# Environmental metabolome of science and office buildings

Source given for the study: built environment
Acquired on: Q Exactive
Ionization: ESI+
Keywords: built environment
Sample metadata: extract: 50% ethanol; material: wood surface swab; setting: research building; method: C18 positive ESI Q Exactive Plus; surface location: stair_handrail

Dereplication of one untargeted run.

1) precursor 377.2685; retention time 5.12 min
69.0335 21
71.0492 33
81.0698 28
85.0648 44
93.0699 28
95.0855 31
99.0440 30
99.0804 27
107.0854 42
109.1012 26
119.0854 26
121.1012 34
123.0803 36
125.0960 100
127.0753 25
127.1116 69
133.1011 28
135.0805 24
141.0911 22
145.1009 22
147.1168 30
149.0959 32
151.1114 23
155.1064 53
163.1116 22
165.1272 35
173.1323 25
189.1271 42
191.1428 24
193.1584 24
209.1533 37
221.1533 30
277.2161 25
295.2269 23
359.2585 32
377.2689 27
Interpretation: Precursor ion composition C23H37O4+; no structure assigned.
Peak assignments: 377.2689 precursor; 359.2585 C23H35O3+ loss of H2O; 295.2269 C18H31O3+ loss of C5H6O; 277.2161 C18H29O2+; 221.1533 C14H21O2+; 209.1533 C13H21O2+; 193.1584 C13H21O+; 191.1428 C13H19O+; 189.1271 C13H17O+; 173.1323 C13H17+; 165.1272 C11H17O+; 163.1116 C11H15O+; 155.1064 C9H15O2+; 151.1114 C10H15O+; 149.0959 C10H13O+; 147.1168 C11H15+; 145.1009 C11H13+; 141.0911 C8H13O2+; 135.0805 C9H11O+; 133.1011 C10H13+; 127.1116 C8H15O+; 127.0753 C7H11O2+; 125.0960 C8H13O+; 123.0803 C8H11O+; 121.1012 C9H13+; 119.0854 C9H11+; 109.1012 C8H13+; 107.0854 C8H11+; 99.0804 C6H11O+; 99.0440 C5H7O2+; 95.0855 C7H11+; 93.0699 C7H9+; 85.0648 C5H9O+; 81.0698 C6H9+; 71.0492 C4H7O+; 69.0335 C4H5O+

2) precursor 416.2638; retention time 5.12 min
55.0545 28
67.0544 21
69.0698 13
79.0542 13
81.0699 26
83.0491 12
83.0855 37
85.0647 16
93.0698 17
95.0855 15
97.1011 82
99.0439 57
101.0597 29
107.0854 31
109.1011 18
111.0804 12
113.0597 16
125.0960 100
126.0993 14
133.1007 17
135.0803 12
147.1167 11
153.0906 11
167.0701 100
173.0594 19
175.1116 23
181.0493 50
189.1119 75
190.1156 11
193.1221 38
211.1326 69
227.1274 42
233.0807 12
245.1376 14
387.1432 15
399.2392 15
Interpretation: Ion C21H38NO7+, likely [M+NH4]+ of C21H34O7; structure open.
Peak assignments: 245.1376 C12H21O5+; 227.1274 C12H19O4+; 211.1326 C12H19O3+; 193.1221 C12H17O2+; 189.1119 C9H17O4+; 181.0493 C9H9O4+; 175.1116 C12H15O+; 173.0594 C11H9O2+; 167.0701 C9H11O3+; 153.0906 C9H13O2+; 147.1167 C11H15+; 135.0803 C9H11O+; 133.1007 C10H13+; 125.0960 C8H13O+; 113.0597 C6H9O2+; 111.0804 C7H11O+; 109.1011 C8H13+; 107.0854 C8H11+; 101.0597 C5H9O2+; 99.0439 C5H7O2+; 97.1011 C7H13+; 95.0855 C7H11+; 93.0698 C7H9+; 85.0647 C5H9O+; 83.0855 C6H11+; 83.0491 C5H7O+; 81.0699 C6H9+; 79.0542 C6H7+; 69.0698 C5H9+; 67.0544 C5H7+; 55.0545 C4H7+

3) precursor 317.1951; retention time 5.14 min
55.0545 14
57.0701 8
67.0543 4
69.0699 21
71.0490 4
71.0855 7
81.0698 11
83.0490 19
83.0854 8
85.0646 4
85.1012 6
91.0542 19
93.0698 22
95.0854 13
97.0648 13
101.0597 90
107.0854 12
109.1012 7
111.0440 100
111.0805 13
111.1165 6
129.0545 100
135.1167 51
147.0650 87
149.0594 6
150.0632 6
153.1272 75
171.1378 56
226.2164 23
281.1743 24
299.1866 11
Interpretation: Ion C16H29O6+, likely [M+H]+ of C16H28O6; structure open.
Peak assignments: 281.1743 C16H25O4+ loss of 2 H2O; 171.1378 C10H19O2+; 153.1272 C10H17O+; 149.0594 C9H9O2+; 147.0650 C6H11O4+; 135.1167 C10H15+; 129.0545 C6H9O3+; 111.1165 C8H15+; 111.0805 C7H11O+; 111.0440 C6H7O2+; 109.1012 C8H13+; 107.0854 C8H11+; 101.0597 C5H9O2+; 97.0648 C6H9O+; 95.0854 C7H11+; 93.0698 C7H9+; 91.0542 C7H7+; 85.1012 C6H13+; 85.0646 C5H9O+; 83.0854 C6H11+; 83.0490 C5H7O+; 81.0698 C6H9+; 71.0855 C5H11+; 71.0490 C4H7O+; 69.0699 C5H9+; 67.0543 C5H7+; 57.0701 C4H9+; 55.0545 C4H7+

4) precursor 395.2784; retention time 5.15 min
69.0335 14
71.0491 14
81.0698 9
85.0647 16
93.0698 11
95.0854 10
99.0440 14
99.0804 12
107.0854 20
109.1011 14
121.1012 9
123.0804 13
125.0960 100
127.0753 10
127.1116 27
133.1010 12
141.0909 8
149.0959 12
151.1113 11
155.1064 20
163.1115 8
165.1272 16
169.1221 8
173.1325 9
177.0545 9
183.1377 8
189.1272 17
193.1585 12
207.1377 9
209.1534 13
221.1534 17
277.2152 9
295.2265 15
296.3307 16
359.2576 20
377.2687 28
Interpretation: Ion formula C23H39O5+; adduct and structure open.
Peak assignments: 377.2687 C23H37O4+ loss of H2O; 359.2576 C23H35O3+ loss of 2 H2O; 295.2265 C18H31O3+; 277.2152 C18H29O2+; 221.1534 C14H21O2+; 209.1534 C13H21O2+; 207.1377 C13H19O2+; 193.1585 C13H21O+; 189.1272 C13H17O+; 183.1377 C11H19O2+; 177.0545 C10H9O3+; 173.1325 C13H17+; 169.1221 C10H17O2+; 165.1272 C11H17O+; 163.1115 C11H15O+; 155.1064 C9H15O2+; 151.1113 C10H15O+; 149.0959 C10H13O+; 141.0909 C8H13O2+; 133.1010 C10H13+; 127.1116 C8H15O+; 127.0753 C7H11O2+; 125.0960 C8H13O+; 123.0804 C8H11O+; 121.1012 C9H13+; 109.1011 C8H13+; 107.0854 C8H11+; 99.0804 C6H11O+; 99.0440 C5H7O2+; 95.0854 C7H11+; 93.0698 C7H9+; 85.0647 C5H9O+; 81.0698 C6H9+; 71.0491 C4H7O+; 69.0335 C4H5O+

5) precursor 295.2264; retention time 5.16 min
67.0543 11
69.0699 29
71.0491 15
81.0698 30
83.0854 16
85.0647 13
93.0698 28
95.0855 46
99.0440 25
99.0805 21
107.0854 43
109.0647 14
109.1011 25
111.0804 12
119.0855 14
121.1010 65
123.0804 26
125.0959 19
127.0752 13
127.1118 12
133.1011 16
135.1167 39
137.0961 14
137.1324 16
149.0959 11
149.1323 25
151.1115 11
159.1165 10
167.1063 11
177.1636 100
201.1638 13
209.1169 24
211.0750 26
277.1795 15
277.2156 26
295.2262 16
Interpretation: Ion formula C18H31O3+; adduct and structure open. May be an in-source fragment of 4.
Peak assignments: 295.2262 precursor; 277.2156 C18H29O2+ loss of H2O; 209.1169 C12H17O3+ loss of C6H14; 201.1638 C15H21+ loss of C3H10O3; 177.1636 C13H21+; 167.1063 C10H15O2+; 159.1165 C12H15+; 151.1115 C10H15O+; 149.1323 C11H17+; 149.0959 C10H13O+; 137.1324 C10H17+; 137.0961 C9H13O+; 135.1167 C10H15+; 133.1011 C10H13+; 127.1118 C8H15O+; 127.0752 C7H11O2+; 125.0959 C8H13O+; 123.0804 C8H11O+; 121.1010 C9H13+; 119.0855 C9H11+; 111.0804 C7H11O+; 109.1011 C8H13+; 109.0647 C7H9O+; 107.0854 C8H11+; 99.0805 C6H11O+; 99.0440 C5H7O2+; 95.0855 C7H11+; 93.0698 C7H9+; 85.0647 C5H9O+; 83.0854 C6H11+; 81.0698 C6H9+; 71.0491 C4H7O+; 69.0699 C5H9+; 67.0543 C5H7+

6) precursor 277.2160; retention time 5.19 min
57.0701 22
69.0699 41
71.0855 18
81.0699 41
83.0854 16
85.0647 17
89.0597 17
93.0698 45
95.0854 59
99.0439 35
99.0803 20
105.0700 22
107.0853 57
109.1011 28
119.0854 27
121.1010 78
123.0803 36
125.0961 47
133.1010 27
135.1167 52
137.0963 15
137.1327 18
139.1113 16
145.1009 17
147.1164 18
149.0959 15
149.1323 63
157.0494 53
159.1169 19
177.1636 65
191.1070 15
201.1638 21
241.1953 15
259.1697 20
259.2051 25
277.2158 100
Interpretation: Ion formula C18H29O2+; adduct and structure open.
Peak assignments: 277.2158 precursor; 259.2051 C18H27O+ loss of H2O; 241.1953 C18H25+ loss of 2 H2O; 201.1638 C15H21+ loss of C3H8O2; 191.1070 C12H15O2+ loss of C6H14; 177.1636 C13H21+; 159.1169 C12H15+; 149.1323 C11H17+; 149.0959 C10H13O+; 147.1164 C11H15+; 145.1009 C11H13+; 139.1113 C9H15O+; 137.1327 C10H17+; 137.0963 C9H13O+; 135.1167 C10H15+; 133.1010 C10H13+; 125.0961 C8H13O+; 123.0803 C8H11O+; 121.1010 C9H13+; 119.0854 C9H11+; 109.1011 C8H13+; 107.0853 C8H11+; 105.0700 C8H9+; 99.0803 C6H11O+; 99.0439 C5H7O2+; 95.0854 C7H11+; 93.0698 C7H9+; 85.0647 C5H9O+; 83.0854 C6H11+; 81.0699 C6H9+; 71.0855 C5H11+; 69.0699 C5H9+; 57.0701 C4H9+

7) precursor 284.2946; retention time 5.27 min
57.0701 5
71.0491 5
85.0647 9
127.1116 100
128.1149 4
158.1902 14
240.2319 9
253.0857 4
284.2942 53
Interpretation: Ion C18H38NO+, likely [M+H]+ of C18H37NO; structure open.
Peak assignments: 284.2942 precursor; 240.2319 C15H30NO+ loss of C3H8; 158.1902 C10H24N+; 127.1116 C8H15O+; 85.0647 C5H9O+; 71.0491 C4H7O+; 57.0701 C4H9+

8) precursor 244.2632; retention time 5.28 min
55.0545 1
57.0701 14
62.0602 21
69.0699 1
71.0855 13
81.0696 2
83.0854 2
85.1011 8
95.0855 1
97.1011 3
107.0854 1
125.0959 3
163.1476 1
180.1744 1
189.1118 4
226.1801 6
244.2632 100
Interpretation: Ion C15H34NO+, likely [M+H]+ of C15H33NO; structure open.
Peak assignments: 244.2632 precursor; 97.1011 C7H13+; 95.0855 C7H11+; 85.1011 C6H13+; 83.0854 C6H11+; 81.0696 C6H9+; 71.0855 C5H11+; 69.0699 C5H9+; 62.0602 C2H8NO+; 57.0701 C4H9+; 55.0545 C4H7+
Ranked candidates for C15H33NO [M+H]+: 2-(tridecan-2-ylamino)ethanol, CCCCCCCCCCCC(C)NCCO, p=23%; not listed, p=77%

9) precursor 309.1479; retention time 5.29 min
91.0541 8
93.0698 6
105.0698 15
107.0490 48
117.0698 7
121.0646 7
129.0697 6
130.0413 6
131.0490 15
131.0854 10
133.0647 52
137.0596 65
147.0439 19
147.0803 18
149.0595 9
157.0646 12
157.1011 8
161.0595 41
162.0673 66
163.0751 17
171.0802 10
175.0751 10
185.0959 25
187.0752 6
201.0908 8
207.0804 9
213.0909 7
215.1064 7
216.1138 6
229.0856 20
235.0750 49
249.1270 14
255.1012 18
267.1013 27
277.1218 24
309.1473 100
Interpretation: Ion formula C20H21O3+; adduct and structure open.
Peak assignments: 309.1473 precursor; 277.1218 C19H17O2+ loss of CH4O; 267.1013 C17H15O3+ loss of C3H6; 255.1012 C16H15O3+ loss of C4H6; 249.1270 C18H17O+ loss of C2H4O2; 235.0750 C16H11O2+ loss of C4H10O; 229.0856 C14H13O3+ loss of C6H8; 215.1064 C14H15O2+ loss of C6H6O; 213.0909 C14H13O2+ loss of C6H8O; 207.0804 C15H11O+; 201.0908 C13H13O2+; 187.0752 C12H11O2+; 185.0959 C13H13O+; 175.0751 C11H11O2+; 171.0802 C12H11O+; 163.0751 C10H11O2+; 162.0673 C10H10O2+•; 161.0595 C10H9O2+; 157.1011 C12H13+; 157.0646 C11H9O+; 149.0595 C9H9O2+; 147.0803 C10H11O+; 147.0439 C9H7O2+; 137.0596 C8H9O2+; 133.0647 C9H9O+; 131.0854 C10H11+; 131.0490 C9H7O+; 129.0697 C10H9+; 121.0646 C8H9O+; 117.0698 C9H9+; 107.0490 C7H7O+; 105.0698 C8H9+; 93.0698 C7H9+; 91.0541 C7H7+

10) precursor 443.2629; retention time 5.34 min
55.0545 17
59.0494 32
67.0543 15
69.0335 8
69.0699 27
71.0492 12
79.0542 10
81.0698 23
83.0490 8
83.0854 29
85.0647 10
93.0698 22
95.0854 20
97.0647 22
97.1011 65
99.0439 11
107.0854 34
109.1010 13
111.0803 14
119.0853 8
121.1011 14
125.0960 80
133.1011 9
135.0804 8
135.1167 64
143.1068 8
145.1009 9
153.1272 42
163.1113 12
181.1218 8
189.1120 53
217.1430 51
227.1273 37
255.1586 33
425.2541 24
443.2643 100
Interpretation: Ion formula C23H39O8+; adduct and structure open. Possibly formed in the source.
Peak assignments: 443.2643 precursor; 425.2541 C23H37O7+ loss of H2O; 255.1586 C14H23O4+; 227.1273 C12H19O4+; 217.1430 C11H21O4+; 189.1120 C9H17O4+; 181.1218 C11H17O2+; 163.1113 C11H15O+; 153.1272 C10H17O+; 145.1009 C11H13+; 143.1068 C8H15O2+; 135.1167 C10H15+; 135.0804 C9H11O+; 133.1011 C10H13+; 125.0960 C8H13O+; 121.1011 C9H13+; 119.0853 C9H11+; 111.0803 C7H11O+; 109.1010 C8H13+; 107.0854 C8H11+; 99.0439 C5H7O2+; 97.1011 C7H13+; 97.0647 C6H9O+; 95.0854 C7H11+; 93.0698 C7H9+; 85.0647 C5H9O+; 83.0854 C6H11+; 83.0490 C5H7O+; 81.0698 C6H9+; 79.0542 C6H7+; 71.0492 C4H7O+; 69.0699 C5H9+; 69.0335 C4H5O+; 67.0543 C5H7+; 59.0494 C3H7O+; 55.0545 C4H7+

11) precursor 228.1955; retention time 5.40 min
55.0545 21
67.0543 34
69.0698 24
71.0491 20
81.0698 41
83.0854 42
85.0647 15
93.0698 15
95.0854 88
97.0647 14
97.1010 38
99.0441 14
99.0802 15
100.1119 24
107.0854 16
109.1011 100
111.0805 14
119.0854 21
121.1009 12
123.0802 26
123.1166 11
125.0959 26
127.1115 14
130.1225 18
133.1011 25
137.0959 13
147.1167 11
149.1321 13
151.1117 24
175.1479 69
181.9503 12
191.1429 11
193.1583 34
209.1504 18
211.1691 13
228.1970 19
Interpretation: Ion formula C13H26NO2+; adduct and structure open. Class: Fatty Acyls.
Peak assignments: 228.1970 precursor; 211.1691 C13H23O2+ loss of NH3; 193.1583 C13H21O+ loss of H2O + NH3; 175.1479 C13H19+ loss of 2 H2O + NH3; 151.1117 C10H15O+ loss of C3H11NO; 149.1321 C11H17+ loss of C2H9NO2; 147.1167 C11H15+ loss of C2H11NO2; 133.1011 C10H13+ loss of C3H13NO2; 130.1225 C7H16NO+ loss of C6H10O; 127.1115 C8H15O+; 125.0959 C8H13O+; 123.1166 C9H15+; 123.0802 C8H11O+; 121.1009 C9H13+; 119.0854 C9H11+; 111.0805 C7H11O+; 109.1011 C8H13+; 107.0854 C8H11+; 100.1119 C6H14N+; 99.0802 C6H11O+; 99.0441 C5H7O2+; 97.1010 C7H13+; 97.0647 C6H9O+; 95.0854 C7H11+; 93.0698 C7H9+; 85.0647 C5H9O+; 83.0854 C6H11+; 81.0698 C6H9+; 71.0491 C4H7O+; 69.0698 C5H9+; 67.0543 C5H7+; 55.0545 C4H7+

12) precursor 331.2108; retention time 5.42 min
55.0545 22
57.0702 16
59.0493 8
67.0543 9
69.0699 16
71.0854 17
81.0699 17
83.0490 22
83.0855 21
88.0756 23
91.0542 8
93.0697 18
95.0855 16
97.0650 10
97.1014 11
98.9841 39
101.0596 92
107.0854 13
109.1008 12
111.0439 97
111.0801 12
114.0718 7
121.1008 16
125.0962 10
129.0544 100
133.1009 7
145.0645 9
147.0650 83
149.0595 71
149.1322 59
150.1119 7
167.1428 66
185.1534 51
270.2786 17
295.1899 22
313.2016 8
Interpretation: Ion C17H31O6+, likely [M+H]+ of C17H30O6; structure open.
Peak assignments: 313.2016 C17H29O5+ loss of H2O; 295.1899 C17H27O4+ loss of 2 H2O; 185.1534 C11H21O2+; 167.1428 C11H19O+; 149.1322 C11H17+; 149.0595 C9H9O2+; 147.0650 C6H11O4+; 145.0645 C10H9O+; 133.1009 C10H13+; 129.0544 C6H9O3+; 125.0962 C8H13O+; 121.1008 C9H13+; 111.0801 C7H11O+; 111.0439 C6H7O2+; 109.1008 C8H13+; 107.0854 C8H11+; 101.0596 C5H9O2+; 97.1014 C7H13+; 97.0650 C6H9O+; 95.0855 C7H11+; 93.0697 C7H9+; 91.0542 C7H7+; 83.0855 C6H11+; 83.0490 C5H7O+; 81.0699 C6H9+; 71.0854 C5H11+; 69.0699 C5H9+; 67.0543 C5H7+; 59.0493 C3H7O+; 57.0702 C4H9+; 55.0545 C4H7+
Ranked candidates for C17H30O6 [M+H]+: O=C(O)CCCCCCCCCCOC(=O)CCCCC(=O)O (in silico), p=8%; CCCCCCCCC(CC(=O)O)OC(=O)CCCCC(=O)O (in silico), p=3%; not listed, p=89%

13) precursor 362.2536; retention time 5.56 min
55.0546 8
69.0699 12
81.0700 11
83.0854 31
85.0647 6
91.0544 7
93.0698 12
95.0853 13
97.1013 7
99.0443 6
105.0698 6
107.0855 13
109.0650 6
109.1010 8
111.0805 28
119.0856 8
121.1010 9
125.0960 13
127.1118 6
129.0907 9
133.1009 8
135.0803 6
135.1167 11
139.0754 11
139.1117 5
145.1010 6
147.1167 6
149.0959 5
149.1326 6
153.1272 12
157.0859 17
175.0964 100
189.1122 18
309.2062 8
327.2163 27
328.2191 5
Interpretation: Ion C18H36NO6+, likely [M+NH4]+ of C18H32O6; structure open.
Peak assignments: 327.2163 C18H31O5+ loss of H2O + NH3; 309.2062 C18H29O4+ loss of 2 H2O + NH3; 189.1122 C9H17O4+; 175.0964 C8H15O4+; 157.0859 C8H13O3+; 153.1272 C10H17O+; 149.1326 C11H17+; 149.0959 C10H13O+; 147.1167 C11H15+; 145.1010 C11H13+; 139.1117 C9H15O+; 139.0754 C8H11O2+; 135.1167 C10H15+; 135.0803 C9H11O+; 133.1009 C10H13+; 129.0907 C7H13O2+; 127.1118 C8H15O+; 125.0960 C8H13O+; 121.1010 C9H13+; 119.0856 C9H11+; 111.0805 C7H11O+; 109.1010 C8H13+; 109.0650 C7H9O+; 107.0855 C8H11+; 105.0698 C8H9+; 99.0443 C5H7O2+; 97.1013 C7H13+; 95.0853 C7H11+; 93.0698 C7H9+; 91.0544 C7H7+; 85.0647 C5H9O+; 83.0854 C6H11+; 81.0700 C6H9+; 69.0699 C5H9+; 55.0546 C4H7+

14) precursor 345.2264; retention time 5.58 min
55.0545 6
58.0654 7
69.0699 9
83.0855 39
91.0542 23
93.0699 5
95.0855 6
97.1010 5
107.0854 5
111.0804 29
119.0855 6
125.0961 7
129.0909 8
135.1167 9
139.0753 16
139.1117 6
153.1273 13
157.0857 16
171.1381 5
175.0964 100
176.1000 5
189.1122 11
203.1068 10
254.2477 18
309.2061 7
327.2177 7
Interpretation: Ion C18H33O6+, likely [M+H]+ of C18H32O6; structure open.
Peak assignments: 309.2061 C18H29O4+ loss of 2 H2O; 189.1122 C9H17O4+; 175.0964 C8H15O4+; 171.1381 C10H19O2+; 157.0857 C8H13O3+; 153.1273 C10H17O+; 139.1117 C9H15O+; 139.0753 C8H11O2+; 135.1167 C10H15+; 129.0909 C7H13O2+; 125.0961 C8H13O+; 119.0855 C9H11+; 111.0804 C7H11O+; 107.0854 C8H11+; 97.1010 C7H13+; 95.0855 C7H11+; 93.0699 C7H9+; 91.0542 C7H7+; 83.0855 C6H11+; 69.0699 C5H9+; 55.0545 C4H7+
Ranked candidates for C18H32O6 [M+H]+: O=C(O)CCCCCCCCCOC(=O)CCCCCCC(=O)O (in silico), p=10%; not listed, p=90%

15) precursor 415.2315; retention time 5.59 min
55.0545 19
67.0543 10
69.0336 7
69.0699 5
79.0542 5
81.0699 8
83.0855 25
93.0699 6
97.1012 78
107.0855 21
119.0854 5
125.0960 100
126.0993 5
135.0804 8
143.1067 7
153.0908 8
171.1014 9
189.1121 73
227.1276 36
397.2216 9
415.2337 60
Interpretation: Ion formula C21H35O8+; adduct and structure open.
Peak assignments: 415.2337 precursor; 397.2216 C21H33O7+ loss of H2O; 227.1276 C12H19O4+; 189.1121 C9H17O4+; 171.1014 C9H15O3+; 153.0908 C9H13O2+; 143.1067 C8H15O2+; 135.0804 C9H11O+; 125.0960 C8H13O+; 119.0854 C9H11+; 107.0855 C8H11+; 97.1012 C7H13+; 93.0699 C7H9+; 83.0855 C6H11+; 81.0699 C6H9+; 79.0542 C6H7+; 69.0699 C5H9+; 69.0336 C4H5O+; 67.0543 C5H7+; 55.0545 C4H7+

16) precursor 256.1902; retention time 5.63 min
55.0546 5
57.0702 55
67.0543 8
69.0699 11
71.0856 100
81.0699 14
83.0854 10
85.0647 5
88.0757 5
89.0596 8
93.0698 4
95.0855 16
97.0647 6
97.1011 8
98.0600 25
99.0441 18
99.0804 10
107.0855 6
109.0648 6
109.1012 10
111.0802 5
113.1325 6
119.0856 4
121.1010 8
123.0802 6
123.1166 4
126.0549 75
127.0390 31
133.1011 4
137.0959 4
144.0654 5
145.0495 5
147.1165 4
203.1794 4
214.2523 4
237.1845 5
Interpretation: Ion formula C14H26NO3+; adduct and structure open.
Peak assignments: 147.1165 C11H15+; 144.0654 C6H10NO3+; 137.0959 C9H13O+; 133.1011 C10H13+; 127.0390 C6H7O3+; 126.0549 C6H8NO2+; 123.1166 C9H15+; 123.0802 C8H11O+; 121.1010 C9H13+; 119.0856 C9H11+; 113.1325 C8H17+; 111.0802 C7H11O+; 109.1012 C8H13+; 109.0648 C7H9O+; 107.0855 C8H11+; 99.0804 C6H11O+; 99.0441 C5H7O2+; 98.0600 C5H8NO+; 97.1011 C7H13+; 97.0647 C6H9O+; 95.0855 C7H11+; 93.0698 C7H9+; 88.0757 C4H10NO+; 85.0647 C5H9O+; 83.0854 C6H11+; 81.0699 C6H9+; 71.0856 C5H11+; 69.0699 C5H9+; 67.0543 C5H7+; 57.0702 C4H9+; 55.0546 C4H7+

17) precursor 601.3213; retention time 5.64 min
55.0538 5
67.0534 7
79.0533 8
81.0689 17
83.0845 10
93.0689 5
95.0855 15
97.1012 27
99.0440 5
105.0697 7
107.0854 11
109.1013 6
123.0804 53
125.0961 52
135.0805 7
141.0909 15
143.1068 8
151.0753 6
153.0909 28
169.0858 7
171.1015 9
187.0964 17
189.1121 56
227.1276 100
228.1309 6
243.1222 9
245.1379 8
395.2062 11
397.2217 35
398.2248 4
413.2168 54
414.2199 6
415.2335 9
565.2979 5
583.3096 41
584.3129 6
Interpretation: Ion C30H49O12+, likely [M+H]+ of C30H48O12; structure open.
Peak assignments: 583.3096 C30H47O11+ loss of H2O; 415.2335 C21H35O8+; 413.2168 C21H33O8+; 397.2217 C21H33O7+; 395.2062 C21H31O7+; 245.1379 C12H21O5+; 243.1222 C12H19O5+; 227.1276 C12H19O4+; 189.1121 C9H17O4+; 187.0964 C9H15O4+; 171.1015 C9H15O3+; 169.0858 C9H13O3+; 153.0909 C9H13O2+; 151.0753 C9H11O2+; 143.1068 C8H15O2+; 141.0909 C8H13O2+; 135.0805 C9H11O+; 125.0961 C8H13O+; 123.0804 C8H11O+; 109.1013 C8H13+; 107.0854 C8H11+; 105.0697 C8H9+; 99.0440 C5H7O2+; 97.1012 C7H13+; 95.0855 C7H11+; 93.0689 C7H9+; 83.0845 C6H11+; 81.0689 C6H9+; 79.0533 C6H7+; 67.0534 C5H7+; 55.0538 C4H7+

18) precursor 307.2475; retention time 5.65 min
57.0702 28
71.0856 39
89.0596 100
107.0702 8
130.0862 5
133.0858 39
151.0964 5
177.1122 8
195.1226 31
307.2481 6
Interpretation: Ion C16H35O5+, likely [M+H]+ of C16H34O5; structure open. Class: Organooxygen compounds.
Peak assignments: 307.2481 precursor; 195.1226 C8H19O5+; 177.1122 C8H17O4+; 151.0964 C6H15O4+; 133.0858 C6H13O3+; 107.0702 C4H11O3+; 89.0596 C4H9O2+; 71.0856 C5H11+; 57.0702 C4H9+
Ranked candidates for C16H34O5 [M+H]+: CCCCCCCCOCCOCCOCCOCCO, p=43%; 2-[2-[2-[2-(3-methylheptoxy)ethoxy]ethoxy]ethoxy]ethanol, CCCCC(C)CCOCCOCCOCCOCCO, p=3%; 2-[2-[2-[2-(2-methylheptoxy)ethoxy]ethoxy]ethoxy]ethanol, CCCCCC(C)COCCOCCOCCOCCO, p=3%; not listed, p=51%
